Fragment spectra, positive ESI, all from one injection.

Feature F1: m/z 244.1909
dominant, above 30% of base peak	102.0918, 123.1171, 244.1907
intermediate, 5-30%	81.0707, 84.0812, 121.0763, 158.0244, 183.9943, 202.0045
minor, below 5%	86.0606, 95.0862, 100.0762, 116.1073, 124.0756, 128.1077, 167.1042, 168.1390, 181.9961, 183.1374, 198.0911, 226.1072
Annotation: The ion is C13H26NO3+. (p = 1.00). Eluted at 4.4 min.
Peak assignments: 244.1907 precursor | 123.1171 C9H15+ | 81.0707 C6H9+

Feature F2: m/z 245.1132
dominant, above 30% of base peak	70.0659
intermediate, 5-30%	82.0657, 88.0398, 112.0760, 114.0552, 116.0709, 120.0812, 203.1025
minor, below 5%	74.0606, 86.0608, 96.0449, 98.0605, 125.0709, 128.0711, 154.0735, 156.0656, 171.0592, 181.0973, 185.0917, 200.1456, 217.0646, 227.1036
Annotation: Ion C10H17N2O5+, likely [M+H]+ of C10H16N2O5; structure open. Class: Carboxylic acids and derivatives. (p = 0.97). Eluted at 4.5 min.
Peak assignments: 203.1025 C8H15N2O4+ | 181.0973 C9H13N2O2+ | 120.0812 C8H10N+ | 116.0709 C5H10NO2+ | 114.0552 C5H8NO2+ | 112.0760 C6H10NO+ | 96.0449 C5H6NO+ | 88.0398 C3H6NO2+ | 86.0608 C4H8NO+ | 82.0657 C5H8N+ | 70.0659 C4H8N+
Structure candidates for C10H16N2O5 [M+H]+, most likely first: CC(=O)N1CCCC1C(=O)NC(CO)C(=O)O (in silico), p=0.09 | Prolylglutamic acid, O=C(O)CCC(NC(=O)C1CCCN1)C(=O)O, p=0.03 | other, p=0.88

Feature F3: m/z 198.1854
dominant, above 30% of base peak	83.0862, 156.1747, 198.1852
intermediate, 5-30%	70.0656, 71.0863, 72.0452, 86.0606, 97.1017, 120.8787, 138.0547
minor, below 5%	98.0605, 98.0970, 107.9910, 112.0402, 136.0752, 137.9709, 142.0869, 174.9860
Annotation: Ion C12H24NO+, likely [M+H]+ of C12H23NO; structure open. (p = 0.85). Eluted at 4.6 min.
Peak assignments: 198.1852 precursor | 156.1747 C10H22N+ | 98.0970 C6H12N+ | 98.0605 C5H8NO+ | 97.1017 C7H13+ | 86.0606 C4H8NO+ | 83.0862 C6H11+ | 72.0452 C3H6NO+ | 71.0863 C5H11+ | 70.0656 C4H8N+

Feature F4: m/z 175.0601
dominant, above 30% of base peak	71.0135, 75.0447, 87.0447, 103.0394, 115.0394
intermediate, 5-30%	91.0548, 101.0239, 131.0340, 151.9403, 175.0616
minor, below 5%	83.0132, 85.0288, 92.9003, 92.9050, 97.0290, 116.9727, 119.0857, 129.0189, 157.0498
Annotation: The ion is C7H11O5+. (p = 0.99). Eluted at 4.8 min.
Peak assignments: 175.0616 precursor | 131.0340 C5H7O4+ | 129.0189 C5H5O4+ | 115.0394 C5H7O3+ | 103.0394 C4H7O3+ | 101.0239 C4H5O3+ | 87.0447 C4H7O2+ | 85.0288 C4H5O2+ | 75.0447 C3H7O2+ | 71.0135 C3H3O2+

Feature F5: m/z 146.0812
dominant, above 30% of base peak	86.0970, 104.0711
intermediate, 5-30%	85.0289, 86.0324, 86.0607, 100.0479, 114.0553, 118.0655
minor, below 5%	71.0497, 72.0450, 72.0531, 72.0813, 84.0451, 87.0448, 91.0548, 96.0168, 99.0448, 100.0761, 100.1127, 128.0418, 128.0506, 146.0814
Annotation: Ion C6H12NO3+, likely [M+H]+ of C6H11NO3; structure open. Class: Carboxylic acids and derivatives. (p = 0.96). Eluted at 4.8 min.
Peak assignments: 146.0814 precursor | 114.0553 C5H8NO2+ | 104.0711 C4H10NO2+ | 86.0607 C4H8NO+ | 85.0289 C4H5O2+

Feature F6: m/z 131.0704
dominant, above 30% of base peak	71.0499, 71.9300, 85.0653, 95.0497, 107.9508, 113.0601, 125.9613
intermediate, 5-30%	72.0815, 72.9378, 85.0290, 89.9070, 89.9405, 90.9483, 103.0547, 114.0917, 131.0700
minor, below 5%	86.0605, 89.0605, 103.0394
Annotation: Ion C6H11O3+, likely [M+H]+ of C6H10O3; structure open. (p = 0.93). Eluted at 4.8 min.
Peak assignments: 131.0700 precursor | 113.0601 C6H9O2+ | 95.0497 C6H7O+ | 85.0653 C5H9O+ | 85.0290 C4H5O2+ | 71.0499 C4H7O+

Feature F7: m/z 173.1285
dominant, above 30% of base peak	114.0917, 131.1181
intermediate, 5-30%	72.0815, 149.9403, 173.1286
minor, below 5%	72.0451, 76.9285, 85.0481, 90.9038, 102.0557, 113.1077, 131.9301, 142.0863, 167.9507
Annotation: N-(4-acetamidobutyl)acetamide, C8H16N2O2, [M+H]+, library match (level 2). SMILES CC(=O)NCCCCNC(C)=O. Compound class: Organic acids and derivatives / Carboxylic acids and derivatives. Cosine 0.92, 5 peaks. Eluted at 4.8 min.
Peak assignments: 173.1286 precursor | 131.1181 C6H15N2O+ | 114.0917 C6H12NO+ from *CCCCNC(C)=O | 113.1077 C6H13N2+ | 72.0815 C4H10N+ | 72.0451 C3H6NO+

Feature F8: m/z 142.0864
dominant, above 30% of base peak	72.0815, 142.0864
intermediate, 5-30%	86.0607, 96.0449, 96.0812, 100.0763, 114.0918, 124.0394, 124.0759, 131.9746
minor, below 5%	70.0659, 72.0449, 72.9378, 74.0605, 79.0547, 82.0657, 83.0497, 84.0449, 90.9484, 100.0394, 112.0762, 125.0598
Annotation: The ion is C7H12NO2+. (p = 0.99). Eluted at 4.8 min.
Peak assignments: 142.0864 precursor | 124.0759 C7H10NO+ | 114.0918 C6H12NO+ | 112.0762 C6H10NO+ | 100.0763 C5H10NO+ | 96.0812 C6H10N+ | 96.0449 C5H6NO+ | 86.0607 C4H8NO+ | 84.0449 C4H6NO+ | 83.0497 C5H7O+ | 74.0605 C3H8NO+ | 72.0815 C4H10N+ | 72.0449 C3H6NO+ | 70.0659 C4H8N+

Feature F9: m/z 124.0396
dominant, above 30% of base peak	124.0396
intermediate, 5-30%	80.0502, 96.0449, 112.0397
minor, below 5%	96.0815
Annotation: The ion is C6H6NO2+. (p = 0.99). Eluted at 4.9 min.
Peak assignments: 124.0396 precursor | 96.0449 C5H6NO+ | 80.0502 C5H6N+

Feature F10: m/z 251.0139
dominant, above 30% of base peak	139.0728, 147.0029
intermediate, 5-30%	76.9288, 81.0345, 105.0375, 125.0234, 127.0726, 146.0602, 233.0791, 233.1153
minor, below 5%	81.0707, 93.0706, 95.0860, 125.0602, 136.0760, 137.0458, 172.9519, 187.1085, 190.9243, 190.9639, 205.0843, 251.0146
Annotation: Unknown. Eluted at 4.9 min.

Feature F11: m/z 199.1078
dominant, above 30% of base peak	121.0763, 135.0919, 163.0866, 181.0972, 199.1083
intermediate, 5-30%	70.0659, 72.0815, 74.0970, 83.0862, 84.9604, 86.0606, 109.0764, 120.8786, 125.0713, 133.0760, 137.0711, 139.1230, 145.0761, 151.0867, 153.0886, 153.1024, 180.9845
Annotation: Ion C9H15N2O3+, likely [M+H]+ of C9H14N2O3; structure open. (p = 0.96). Eluted at 4.9 min.
Peak assignments: 199.1083 precursor | 181.0972 C9H13N2O2+ | 163.0866 C9H11N2O+ | 153.1024 C8H13N2O+ | 151.0867 C8H11N2O+ | 145.0761 C9H9N2+ | 137.0711 C7H9N2O+ | 135.0919 C8H11N2+ | 133.0760 C8H9N2+ | 125.0713 C6H9N2O+ | 121.0763 C7H9N2+ | 109.0764 C6H9N2+ | 86.0606 C4H8NO+ | 83.0862 C6H11+ | 74.0970 C4H12N+ | 72.0815 C4H10N+ | 70.0659 C4H8N+
Structure candidates for C9H14N2O3 [M+H]+, most likely first: 2-Methyl-3-(2',3',4'-trihydroxybutyl)pyrazine, Cc1nccnc1CC(O)C(O)CO, p=0.26 | 4-(6-methylpyrazin-2-yl)butane-1,2,3-triol, Cc1cncc(CC(O)C(O)CO)n1, p=0.22 | other, p=0.52

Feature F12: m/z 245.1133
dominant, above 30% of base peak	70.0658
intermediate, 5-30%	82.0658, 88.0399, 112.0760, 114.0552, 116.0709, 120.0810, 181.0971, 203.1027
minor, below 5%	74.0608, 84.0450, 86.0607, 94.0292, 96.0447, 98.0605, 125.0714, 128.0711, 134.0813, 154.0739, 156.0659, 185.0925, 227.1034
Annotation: Ion C10H17N2O5+, likely [M+H]+ of C10H16N2O5; structure open. Class: Carboxylic acids and derivatives. (p = 0.97). Eluted at 5.0 min.
Peak assignments: 203.1027 C8H15N2O4+ | 181.0971 C9H13N2O2+ | 120.0810 C8H10N+ | 116.0709 C5H10NO2+ | 114.0552 C5H8NO2+ | 112.0760 C6H10NO+ | 88.0399 C3H6NO2+ | 86.0607 C4H8NO+ | 82.0658 C5H8N+ | 70.0658 C4H8N+
Structure candidates for C10H16N2O5 [M+H]+, most likely first: CC(=O)N1CCCC1C(=O)NC(CO)C(=O)O (in silico), p=0.09 | Prolylglutamic acid, O=C(O)CCC(NC(=O)C1CCCN1)C(=O)O, p=0.03 | other, p=0.88

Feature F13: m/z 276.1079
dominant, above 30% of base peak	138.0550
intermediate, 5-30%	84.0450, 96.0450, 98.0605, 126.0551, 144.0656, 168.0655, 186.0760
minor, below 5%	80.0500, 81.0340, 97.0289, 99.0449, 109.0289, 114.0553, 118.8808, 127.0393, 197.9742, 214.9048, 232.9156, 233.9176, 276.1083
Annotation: The ion is C11H18NO7+. Class: Organooxygen compounds. (p = 1.00). Eluted at 5.1 min.
Peak assignments: 276.1083 precursor | 186.0760 C8H12NO4+ | 168.0655 C8H10NO3+ | 144.0656 C6H10NO3+ | 138.0550 C7H8NO2+ | 126.0551 C6H8NO2+ | 98.0605 C5H8NO+ | 96.0450 C5H6NO+ | 84.0450 C4H6NO+

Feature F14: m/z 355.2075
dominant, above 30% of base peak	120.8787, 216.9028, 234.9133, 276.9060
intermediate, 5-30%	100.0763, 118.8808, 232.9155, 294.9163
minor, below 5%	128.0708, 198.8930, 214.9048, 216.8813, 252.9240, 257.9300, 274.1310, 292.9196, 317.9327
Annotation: Not annotated. Eluted at 5.2 min.

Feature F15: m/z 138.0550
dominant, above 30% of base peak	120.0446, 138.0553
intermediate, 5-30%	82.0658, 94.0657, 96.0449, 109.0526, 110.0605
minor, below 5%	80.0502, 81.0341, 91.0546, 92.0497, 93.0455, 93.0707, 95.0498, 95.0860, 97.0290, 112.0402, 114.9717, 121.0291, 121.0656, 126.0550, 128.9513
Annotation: The ion is C7H8NO2+. (p = 1.00). Eluted at 5.2 min.
Peak assignments: 138.0553 precursor | 121.0291 C7H5O2+ | 120.0446 C7H6NO+ | 112.0402 C5H6NO2+ | 110.0605 C6H8NO+ | 109.0526 C6H7NO+• | 97.0290 C5H5O2+ | 96.0449 C5H6NO+ | 95.0498 C6H7O+ | 94.0657 C6H8N+ | 92.0497 C6H6N+ | 82.0658 C5H8N+ | 81.0341 C5H5O+ | 80.0502 C5H6N+

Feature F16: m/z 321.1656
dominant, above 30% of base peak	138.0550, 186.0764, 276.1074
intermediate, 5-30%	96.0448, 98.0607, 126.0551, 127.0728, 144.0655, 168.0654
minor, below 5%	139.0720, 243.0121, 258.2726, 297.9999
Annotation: The ion is C13H25N2O7+. Class: Organooxygen compounds. (p = 1.00). Eluted at 5.2 min.
Peak assignments: 276.1074 C11H18NO7+ | 186.0764 C8H12NO4+ | 168.0654 C8H10NO3+ | 144.0655 C6H10NO3+ | 138.0550 C7H8NO2+ | 126.0551 C6H8NO2+ | 98.0607 C5H8NO+ | 96.0448 C5H6NO+

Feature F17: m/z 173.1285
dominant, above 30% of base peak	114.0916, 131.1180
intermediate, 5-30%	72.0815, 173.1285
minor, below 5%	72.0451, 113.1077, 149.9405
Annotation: C8H16N2O2, seen as [M+H]+. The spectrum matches N-(4-acetamidobutyl)acetamide, CC(=O)NCCCCNC(C)=O (MSI level 2). No standard was run, so an isomer is possible. Class: Organic acids and derivatives / Carboxylic acids and derivatives. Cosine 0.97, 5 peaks. Eluted at 5.2 min.
Peak assignments: 173.1285 precursor | 131.1180 C6H15N2O+ | 114.0916 C6H12NO+ from *CCCCNC(C)=O | 113.1077 C6H13N2+ | 72.0815 C4H10N+ | 72.0451 C3H6NO+

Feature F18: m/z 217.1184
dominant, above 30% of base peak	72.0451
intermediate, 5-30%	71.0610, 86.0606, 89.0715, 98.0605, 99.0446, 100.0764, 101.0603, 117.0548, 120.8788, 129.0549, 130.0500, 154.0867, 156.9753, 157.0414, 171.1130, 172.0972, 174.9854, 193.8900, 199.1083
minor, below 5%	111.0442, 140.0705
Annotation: Ion C9H17N2O4+, likely [M+H]+ of C9H16N2O4; structure open. (p = 0.81). Eluted at 5.3 min.
Peak assignments: 199.1083 C9H15N2O3+ | 172.0972 C8H14NO3+ | 171.1130 C8H15N2O2+ | 154.0867 C8H12NO2+ | 140.0705 C7H10NO2+ | 130.0500 C5H8NO3+ | 129.0549 C6H9O3+ | 117.0548 C5H9O3+ | 111.0442 C6H7O2+ | 101.0603 C5H9O2+ | 100.0764 C5H10NO+ | 99.0446 C5H7O2+ | 98.0605 C5H8NO+ | 89.0715 C3H9N2O+ | 86.0606 C4H8NO+ | 72.0451 C3H6NO+ | 71.0610 C3H7N2+

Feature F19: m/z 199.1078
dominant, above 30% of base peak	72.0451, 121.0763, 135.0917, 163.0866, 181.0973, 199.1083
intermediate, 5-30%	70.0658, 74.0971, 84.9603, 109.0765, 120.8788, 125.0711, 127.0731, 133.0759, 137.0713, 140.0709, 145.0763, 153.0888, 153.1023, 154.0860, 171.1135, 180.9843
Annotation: The ion is C9H15N2O3+. Class: Diazines. (p = 1.00). Eluted at 5.3 min.
Peak assignments: 199.1083 precursor | 181.0973 C9H13N2O2+ | 171.1135 C8H15N2O2+ | 163.0866 C9H11N2O+ | 154.0860 C8H12NO2+ | 153.1023 C8H13N2O+ | 145.0763 C9H9N2+ | 140.0709 C7H10NO2+ | 137.0713 C7H9N2O+ | 135.0917 C8H11N2+ | 133.0759 C8H9N2+ | 125.0711 C6H9N2O+ | 121.0763 C7H9N2+ | 109.0765 C6H9N2+ | 74.0971 C4H12N+ | 72.0451 C3H6NO+ | 70.0658 C4H8N+

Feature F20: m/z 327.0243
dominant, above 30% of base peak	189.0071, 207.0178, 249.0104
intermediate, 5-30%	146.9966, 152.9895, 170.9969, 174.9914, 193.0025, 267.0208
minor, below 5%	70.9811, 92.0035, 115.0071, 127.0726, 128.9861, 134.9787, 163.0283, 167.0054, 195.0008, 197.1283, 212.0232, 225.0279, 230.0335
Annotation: Not annotated. Eluted at 5.3 min.

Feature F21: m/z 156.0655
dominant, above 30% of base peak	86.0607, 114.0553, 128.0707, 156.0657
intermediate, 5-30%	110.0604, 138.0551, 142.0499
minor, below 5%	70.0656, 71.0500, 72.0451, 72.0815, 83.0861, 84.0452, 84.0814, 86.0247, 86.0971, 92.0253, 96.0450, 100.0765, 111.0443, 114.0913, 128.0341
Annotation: The ion is C7H10NO3+. (p = 1.00). Eluted at 5.4 min.
Peak assignments: 156.0657 precursor | 142.0499 C6H8NO3+ | 138.0551 C7H8NO2+ | 128.0707 C6H10NO2+ | 114.0553 C5H8NO2+ | 110.0604 C6H8NO+ | 96.0450 C5H6NO+ | 86.0607 C4H8NO+
Structure candidates for C7H11NO4 [M+H-H2O]+, most likely first: Oxaceprol, CC(=O)N1CC(O)CC1C(=O)O, p=0.30 | other, p=0.70

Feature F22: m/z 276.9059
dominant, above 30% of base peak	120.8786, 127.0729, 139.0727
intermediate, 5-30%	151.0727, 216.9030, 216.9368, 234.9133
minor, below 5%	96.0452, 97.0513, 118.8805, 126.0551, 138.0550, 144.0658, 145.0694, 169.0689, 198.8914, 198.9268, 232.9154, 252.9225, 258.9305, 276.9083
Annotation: Unassigned. Eluted at 5.4 min.

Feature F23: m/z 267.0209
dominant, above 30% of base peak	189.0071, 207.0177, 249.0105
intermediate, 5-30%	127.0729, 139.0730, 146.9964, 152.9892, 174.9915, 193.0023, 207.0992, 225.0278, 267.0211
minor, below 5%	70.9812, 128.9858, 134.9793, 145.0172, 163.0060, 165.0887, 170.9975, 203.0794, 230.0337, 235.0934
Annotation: Unassigned. Eluted at 5.5 min.

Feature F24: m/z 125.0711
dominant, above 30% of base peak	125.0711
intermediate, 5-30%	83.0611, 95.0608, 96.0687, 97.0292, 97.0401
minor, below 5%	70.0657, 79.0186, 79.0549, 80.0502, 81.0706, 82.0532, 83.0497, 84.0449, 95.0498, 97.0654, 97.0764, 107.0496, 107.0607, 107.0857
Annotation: The ion is C6H9N2O+. (p = 0.95). Eluted at 5.5 min.
Peak assignments: 125.0711 precursor | 107.0607 C6H7N2+ | 97.0764 C5H9N2+ | 97.0401 C4H5N2O+ | 95.0608 C5H7N2+ | 84.0449 C4H6NO+ | 83.0611 C4H7N2+ | 83.0497 C5H7O+ | 80.0502 C5H6N+ | 79.0186 C5H3O+ | 70.0657 C4H8N+
Structure candidates for C6H8N2O [M+H]+, most likely first: Cn1cnc(CC=O)c1, p=0.12 | other, p=0.88

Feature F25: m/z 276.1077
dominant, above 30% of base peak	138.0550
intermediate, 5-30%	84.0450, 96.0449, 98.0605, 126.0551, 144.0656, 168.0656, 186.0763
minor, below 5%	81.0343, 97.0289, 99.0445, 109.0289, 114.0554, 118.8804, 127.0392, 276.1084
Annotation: The ion is C11H18NO7+. Class: Organooxygen compounds. (p = 1.00). Eluted at 5.5 min.
Peak assignments: 276.1084 precursor | 186.0763 C8H12NO4+ | 168.0656 C8H10NO3+ | 144.0656 C6H10NO3+ | 138.0550 C7H8NO2+ | 126.0551 C6H8NO2+ | 98.0605 C5H8NO+ | 96.0449 C5H6NO+ | 84.0450 C4H6NO+

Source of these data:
Source given for the study: Streptomyces
Instrument: Q Exactive
Run details: extract: methanol
Study: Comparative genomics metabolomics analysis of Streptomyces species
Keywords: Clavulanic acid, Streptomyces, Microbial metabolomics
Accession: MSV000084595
